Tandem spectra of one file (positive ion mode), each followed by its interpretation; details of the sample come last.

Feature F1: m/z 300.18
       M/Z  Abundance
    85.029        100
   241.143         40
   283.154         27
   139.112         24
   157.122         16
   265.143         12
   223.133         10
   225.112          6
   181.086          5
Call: Level 3: CAR 8:2;O | C15H25NO5 | [M+H]+. Eluted at 396 s.
Annotated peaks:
  85.029 = C4H5O2+
  139.112 = C9H15O+
  157.122 = C9H17O2+
  181.086 = C10H13O3+
  223.133 = C13H19O3+ (loss of C2H7NO2)
  225.112 = C12H17O4+ (loss of C3H9NO)
  241.143 = C13H21O4+ (loss of C2H5NO)
  265.143 = C15H21O4+ (loss of H2O + NH3)
  283.154 = C15H23O5+ (loss of NH3)

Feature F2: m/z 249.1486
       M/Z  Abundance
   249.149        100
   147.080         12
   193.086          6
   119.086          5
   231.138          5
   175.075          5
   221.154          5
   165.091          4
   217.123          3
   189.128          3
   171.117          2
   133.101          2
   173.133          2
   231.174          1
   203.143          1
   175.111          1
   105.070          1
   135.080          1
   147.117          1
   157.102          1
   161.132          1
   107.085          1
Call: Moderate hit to Terrecyclic Acid, C=C1C(=O)CC2C3CCC(C(=O)O)C12CC3(C)C; C15H20O3 as [M+H]+. The formula is firmer than the structure. (Lipids and lipid-like molecules > Prenol lipids). Eluted at 570 s.
Annotated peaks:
  105.070 = C8H9+
  107.085 = C8H11+
  119.086 = C9H11+
  133.101 = C10H13+
  147.080 = C10H11O+
  147.117 = C11H15+
  157.102 = C12H13+ (loss of C3H8O3)
  161.132 = C12H17+ (loss of C3H4O3)
  165.091 = C10H13O2+ (loss of C5H8O)
  171.117 = C13H15+ (loss of C2H6O3)
  175.075 = C11H11O2+ (loss of C4H10O)
  175.111 = C12H15O+ (loss of C3H6O2)
  189.128 = C13H17O+ (loss of C2H4O2)
  193.086 = C11H13O3+ (loss of C4H8)
  203.143 = C14H19O+ (loss of CH2O2)
  221.154 = C14H21O2+ (loss of CO)
  231.138 = C15H19O2+ (loss of H2O)
  249.149 = C15H21O3+ precursor

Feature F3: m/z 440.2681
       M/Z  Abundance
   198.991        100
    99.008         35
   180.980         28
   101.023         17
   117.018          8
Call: Tentative: Docusate (C20H38O7S, [M+NH4]+), C(C)CCC(CC)COC(=O)CC(C(=O)OCC(CC)CCCC)S(=O)(=O)O, or a close isomer. Class: Fatty Acyls. Eluted at 681 s.
Annotated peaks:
  99.008 = C4H3O3+
  101.023 = C4H5O3+
  117.018 = C4H5O4+
  180.980 = C4H5O6S+
  198.991 = C4H7O7S+

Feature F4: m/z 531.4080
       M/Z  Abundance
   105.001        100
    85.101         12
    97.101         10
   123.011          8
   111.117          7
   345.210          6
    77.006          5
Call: Level 3: C30H58O5S | [M+H]+ | CCCCCCCCCCCCOC(=O)CCSCCC(=O)OCCCCCCC(O)CCCCC or isomer Branching and double-bond position are not determined by this spectrum. Class: Organic acids and derivatives > Carboxylic acids and derivatives. Eluted at 676 s.
Annotated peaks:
  77.006 = C2H5OS+
  85.101 = C6H13+
  97.101 = C7H13+
  105.001 = C3H5O2S+
  111.117 = C8H15+
  123.011 = C3H7O3S+
  345.210 = C18H33O4S+

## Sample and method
Source given for the study: environmental samples
MS platform: Q Exactive
Material: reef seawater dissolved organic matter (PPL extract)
Extract: solid-phase extraction (PPL)
Setting: coral reef, Moorea
Dataset: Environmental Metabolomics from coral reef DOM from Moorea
